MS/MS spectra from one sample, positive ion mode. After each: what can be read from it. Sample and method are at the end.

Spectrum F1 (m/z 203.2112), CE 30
strong (>30%): 158.1547 [C9H20NO+ loss of C2H7N]
medium (5-30%): 69.0707 [C5H9+] 83.0862 [C6H11+] 95.0169 111.0810 [C7H11O+ loss of C4H16N2] 125.0967 126.9564 139.0756 161.0967 185.0951
Annotation: Composition C11H27N2O+; not identified further. It comes off at 12.8 min.

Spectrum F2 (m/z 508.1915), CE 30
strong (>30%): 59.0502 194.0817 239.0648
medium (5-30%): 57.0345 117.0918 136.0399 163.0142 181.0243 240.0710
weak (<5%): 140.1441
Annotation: No annotation. It comes off at 12.8 min.

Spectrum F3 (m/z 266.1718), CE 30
strong (>30%): 266.1721 [C13H25NNaO3+ (precursor)]
medium (5-30%): 100.0761 [C5H10NO+]
weak (<5%): 57.0705 [C4H9+] 69.0707 [C5H9+] 81.0707 [C6H9+] 95.0863 [C7H11+] 109.1014 [C8H13+] 121.1011 [C9H13+] 123.1180 [C9H15+] 133.1011 [C10H13+]
Annotation: Composition C13H25NNaO3+; not identified further. This ion alone may not settle the call. It comes off at 12.8 min.

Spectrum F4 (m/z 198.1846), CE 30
strong (>30%): 83.0863 [C6H11+] 97.1018 [C7H13+] 163.1485 [C12H19+ loss of H2O + NH3] 181.1584 [C12H21O+ loss of NH3] 198.1848 [C12H24NO+ (precursor)]
medium (5-30%): 69.0708 [C5H9+] 81.0708 [C6H9+] 100.0761 [C5H10NO+ loss of C7H14] 107.0860 [C8H11+ loss of C4H13NO] 114.0911 [C6H12NO+ loss of C6H12]
Annotation: Composition C12H24NO+; not identified further. It comes off at 12.9 min.

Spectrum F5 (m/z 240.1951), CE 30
strong (>30%): 180.1749 [C12H22N+ loss of C2H4O2] 226.1797
medium (5-30%): 73.0403 81.0707 [C6H9+] 95.0863 [C7H11+] 110.0972 [C7H12N+] 124.1125 [C8H14N+] 138.1284 [C9H16N+] 163.1485 [C12H19+ loss of C2H7NO2] 181.1768
Annotation: Composition C14H26NO2+; not identified further. It comes off at 12.9 min.

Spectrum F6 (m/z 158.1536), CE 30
strong (>30%): 158.1550 [C9H20NO+ (precursor)]
medium (5-30%): 72.0453 [C3H6NO+ loss of C6H14] 84.9605 102.0915 [C5H12NO+ loss of C4H8]
weak (<5%): 57.0706 [C4H9+] 70.0602 73.0402 102.9707 114.0553 125.9865
Annotation: C9H20NO+; most likely C9H19NO as [M+H]+. No structure assigned. It comes off at 12.9 min.
Structure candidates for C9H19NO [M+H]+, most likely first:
N,N-dimethylheptanamide, CCCCCCC(=O)N(C)C (0.06)
N,N-dibutylformamide, CCCCN(C=O)CCCC (0.05)
something else (0.89)

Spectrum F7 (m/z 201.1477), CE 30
strong (>30%): 57.0709 [C4H9+] 67.0552 [C5H7+] 71.0500 [C4H7O+] 81.0707 [C6H9+] 83.0862 [C6H11+] 95.0862 [C7H11+] 109.1014 [C8H13+ loss of C3H8O3] 114.0551 123.1164 [C9H15+ loss of C2H6O3] 145.9666
Annotation: C11H21O3+; most likely C11H20O3 as [M+H]+. No structure assigned. It comes off at 12.9 min.

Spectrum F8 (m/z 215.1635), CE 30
strong (>30%): 57.0709 [C4H9+] 81.0708 [C6H9+] 83.0862 [C6H11+] 95.0863 [C7H11+] 109.1015 [C8H13+] 121.1011 [C9H13+ loss of C3H10O3] 141.0007 151.1491 [C11H19+ loss of CH2O2 + H2O] 158.0269 215.1624 [C12H23O3+ (precursor)]
Annotation: C12H23O3+; most likely C12H22O3 as [M+H]+. No structure assigned. It comes off at 13.0 min.

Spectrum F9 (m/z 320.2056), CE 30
strong (>30%): 58.0661 101.0602 [C5H9O2+] 111.0443 [C6H7O2+] 129.0551 [C6H9O3+] 139.1113 [C9H15O+] 157.1227 [C9H17O2+]
medium (5-30%): 140.1425 147.0654 [C6H11O4+] 264.8714 267.1593 [C15H23O4+ loss of 2 H2O + NH3]
Annotation: Composition C15H30NO6+; not identified further. It comes off at 13.0 min.

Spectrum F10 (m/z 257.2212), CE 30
strong (>30%): 142.1223 [C8H16NO+] 159.1499 [C8H19N2O+ loss of C6H10O]
medium (5-30%): 141.1389 [C8H17N2+] 163.1485 [C12H19+ loss of C2H10N2O2] 226.1798
Annotation: C14H29N2O2+; most likely C14H28N2O2 as [M+H]+. No structure assigned. Likely class: Fatty Acyls. It comes off at 13.1 min.
Structure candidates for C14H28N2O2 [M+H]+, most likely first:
N-[2-(hexanoylamino)ethyl]hexanamide, CCCCCC(=O)NCCNC(=O)CCCCC (0.36)
2-ethyl-N-[2-(2-ethylbutanoylamino)ethyl]butanamide, CCC(CC)C(=O)NCCNC(=O)C(CC)CC (0.06)
something else (0.58)

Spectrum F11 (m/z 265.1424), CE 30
strong (>30%): 100.0760 149.0594 [C9H9O2+] 219.1378 [C14H19O2+ loss of CH2O2] 247.1342 [C15H19O3+ loss of H2O]
medium (5-30%): 57.0709 [C4H9+] 83.0496 [C5H7O+] 95.0863 [C7H11+] 109.1014 [C8H13+] 133.1012 [C10H13+] 177.1267
Annotation: C15H21O4+; most likely C15H20O4 as [M+H]+. No structure assigned. It comes off at 13.1 min.

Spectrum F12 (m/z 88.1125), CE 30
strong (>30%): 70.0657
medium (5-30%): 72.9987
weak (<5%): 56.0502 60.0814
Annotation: No annotation. It comes off at 13.1 min.

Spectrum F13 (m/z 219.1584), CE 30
strong (>30%): 59.0499 [C3H7O+]
medium (5-30%): 53.0396 [C4H5+] 57.0706 [C4H9+] 87.0444 [C4H7O2+] 137.1071 141.0009
weak (<5%): 105.0451
Annotation: C11H23O4+; most likely C11H22O4 as [M+H]+. No structure assigned. It comes off at 13.2 min.

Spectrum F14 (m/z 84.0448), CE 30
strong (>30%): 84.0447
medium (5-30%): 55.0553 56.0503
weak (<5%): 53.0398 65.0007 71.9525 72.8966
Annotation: Not annotated. It comes off at 13.2 min.

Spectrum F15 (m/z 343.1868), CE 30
strong (>30%): 57.0709 [C4H9+] 83.0862 [C6H11+] 98.9846 [H4O4P+] 101.0969 [C6H13O+] 143.0103 [C2H8O5P+]
medium (5-30%): 55.0552 [C4H7+] 89.0605 [C4H9O2+] 97.0654 [C6H9O+] 133.0851 243.0982
Annotation: C14H32O7P+; most likely C14H31O7P as [M+H]+. No structure assigned. Likely class: Organic phosphoric acids and derivatives. It comes off at 13.3 min.
Structure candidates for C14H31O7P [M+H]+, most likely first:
bis(2-butoxyethyl) 2-hydroxyethyl phosphate, CCCCOCCOP(=O)(OCCO)OCCOCCCC (0.30)
CCCCOCCOCCOP(=O)(O)OCCOCCCC (in silico) (0.11)
something else (0.59)

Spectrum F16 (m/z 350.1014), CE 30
strong (>30%): 332.0922 [C20H14NO4+ loss of H2O] 333.0742
medium (5-30%): 170.0736 334.0814 350.1046 [C20H16NO5+ (precursor)]
Annotation: C20H16NO5+; most likely C20H15NO5 as [M+H]+. No structure assigned. Likely class: Benzene and substituted derivatives. It comes off at 13.3 min.
Structure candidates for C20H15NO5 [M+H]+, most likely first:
NC(=O)c1ccc(Oc2ccc(Oc3ccc(C(=O)O)cc3)cc2)cc1 (in silico) (0.15)
something else (0.85)

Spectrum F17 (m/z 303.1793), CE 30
strong (>30%): 87.0451 [C4H7O2+] 115.0391 [C5H7O3+] 135.1175 [C10H15+] 153.1279 [C10H17O+]
medium (5-30%): 57.0705 [C4H9+] 69.0707 [C5H9+] 83.0862 [C6H11+] 88.0763 95.0863 [C7H11+] 111.1166 [C8H15+]
Annotation: C15H27O6+; most likely C15H26O6 as [M+H]+. No structure assigned. It comes off at 13.3 min.

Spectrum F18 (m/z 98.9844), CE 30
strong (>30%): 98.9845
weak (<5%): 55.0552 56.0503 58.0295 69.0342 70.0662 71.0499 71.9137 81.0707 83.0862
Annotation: Not annotated. It comes off at 13.5 min.

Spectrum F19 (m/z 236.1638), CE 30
strong (>30%): 57.0706 [C4H9+] 149.0959 [C10H13O+ loss of C4H9NO] 219.1380 [C14H19O2+ loss of NH3]
medium (5-30%): 71.0499 [C4H7O+] 86.0972 135.0808 [C9H11O+] 163.0381 175.1117 [C12H15O+ loss of C2H7NO] 179.0701 201.1283 [C14H17O+ loss of H2O + NH3]
Annotation: C14H22NO2+; most likely C14H18O2 as [M+NH4]+. No structure assigned. It comes off at 13.5 min.

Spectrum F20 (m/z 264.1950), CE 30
strong (>30%): 57.0709 [C4H9+] 97.0654 [C6H9O+] 100.0760 [C5H10NO+] 109.1014 [C8H13+] 133.1012 [C10H13+] 169.0871 177.1267
medium (5-30%): 83.0877 99.0808 [C6H11O+] 123.0804 [C8H11O+]
Annotation: Composition C16H26NO2+; not identified further. It comes off at 13.5 min.

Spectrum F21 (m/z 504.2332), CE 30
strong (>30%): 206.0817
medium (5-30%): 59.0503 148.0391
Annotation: Not annotated. It comes off at 13.6 min.

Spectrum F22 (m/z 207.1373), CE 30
strong (>30%): 57.0707 [C4H9+] 207.1382 [C13H19O2+ (precursor)]
medium (5-30%): 85.0656 [C5H9O+] 135.0806 [C9H11O+ loss of C4H8O] 149.0960 [C10H13O+ loss of C3H6O] 151.0754 [C9H11O2+ loss of C4H8] 161.0971 [C11H13O+ loss of C2H6O] 163.1113 165.0910 [C10H13O2+ loss of C3H6] 189.1269
Annotation: C13H19O2+; most likely C13H18O2 as [M+H]+. No structure assigned. It comes off at 13.7 min.

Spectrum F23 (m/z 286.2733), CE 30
strong (>30%): 286.2762 [C17H36NO2+ (precursor)]
medium (5-30%): 57.0709 [C4H9+] 81.0707 [C6H9+] 95.0863 [C7H11+] 100.0760 [C5H10NO+] 121.1011 [C9H13+] 177.0686
weak (<5%): 58.0660 [C3H8N+] 69.0707 [C5H9+] 249.1848
Annotation: Composition C17H36NO2+; not identified further. It comes off at 13.7 min.

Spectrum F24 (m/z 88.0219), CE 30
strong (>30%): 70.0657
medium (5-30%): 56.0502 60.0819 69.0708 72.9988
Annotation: No annotation. It comes off at 13.7 min.

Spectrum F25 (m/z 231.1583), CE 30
strong (>30%): 69.0707 [C5H9+] 135.1174 [C10H15+ loss of C2H8O4] 139.1111 153.1279 [C10H17O+ loss of C2H6O3]
medium (5-30%): 58.0660 81.0707 [C6H9+] 97.0654 [C6H9O+] 111.1177 [C8H15+] 141.0009 158.0268
Annotation: C12H23O4+; most likely C12H22O4 as [M+H]+. No structure assigned. It comes off at 13.8 min.
Structure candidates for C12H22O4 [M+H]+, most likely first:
Dodecanedioic acid, O=C(O)CCCCCCCCCCC(=O)O (0.28)
11-methoxy-11-oxoundecanoic acid, COC(=O)CCCCCCCCCC(=O)O (0.12)
something else (0.60)

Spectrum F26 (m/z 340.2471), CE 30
strong (>30%): 57.0705 [C4H9+] 58.0660 83.0862 [C6H11+] 95.0854 [C7H11+] 109.1014 [C8H13+] 123.0804 [C8H11O+] 140.1441 161.0967 [C11H13O+] 221.1174 277.1778
Annotation: Composition C19H34NO4+; not identified further. It comes off at 13.8 min.

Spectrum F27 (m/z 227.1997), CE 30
strong (>30%): 69.0707 [C5H9+] 81.0707 [C6H9+] 83.0862 [C6H11+] 95.0863 [C7H11+] 109.1014 [C8H13+] 121.1010 [C9H13+] 135.1176 149.1319 151.1490 [C11H19+ loss of C3H8O2] 180.1748
Annotation: C14H27O2+; most likely C14H26O2 as [M+H]+. No structure assigned. It comes off at 13.8 min.

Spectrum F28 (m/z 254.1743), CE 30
strong (>30%): 73.0402 107.0491 [C7H7O+] 149.0594 181.0866 [C10H13O3+ loss of C4H11N]
medium (5-30%): 57.0709 [C4H9+] 61.0406 71.0863 [C5H11+] 83.0862 [C6H11+] 95.0863 [C7H11+] 161.0968 [C11H13O+ loss of C3H11NO2]
Annotation: C14H24NO3+; most likely C14H20O3 as [M+NH4]+. No structure assigned. It comes off at 13.9 min.
Structure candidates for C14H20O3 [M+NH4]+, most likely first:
methyl 3-[4-[(2-methylpropan-2-yl)oxy]phenyl]propanoate, COC(=O)CCc1ccc(OC(C)(C)C)cc1 (0.29)
something else (0.71)

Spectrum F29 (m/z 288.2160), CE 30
strong (>30%): 106.0861 [C4H12NO2+] 119.0852 [C9H11+]
medium (5-30%): 57.0709 [C4H9+] 69.0707 [C5H9+] 83.0862 [C6H11+] 95.0863 [C7H11+] 107.0492 [C7H7O+] 109.1014 [C8H13+] 135.0802 [C9H11O+] 226.1798
Annotation: Composition C15H30NO4+; not identified further. It comes off at 13.9 min.

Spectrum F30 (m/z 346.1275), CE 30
strong (>30%): 149.0593 [C9H9O2+]
medium (5-30%): 57.0709 [C4H9+] 71.0863 [C5H11+] 105.0340 [C7H5O+]
weak (<5%): 85.1018 [C6H13+] 163.0399 [C9H7O3+] 240.2298
Annotation: C18H20NO6+; most likely C18H16O6 as [M+NH4]+. No structure assigned. Likely class: Benzene and substituted derivatives. It comes off at 13.9 min.

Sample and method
Species: Homo sapiens
Acquired on: Agilent 6545 QTOF
Sample: genotype: control (empty vector); strain: MDA-MB-231; material: breast cancer cells; extract: 80% methanol; chromatography: Reversed phase; Agilent InfityLab Poroshell 120 SB-C18 (100 x 2.1mm, 2.7um)
Data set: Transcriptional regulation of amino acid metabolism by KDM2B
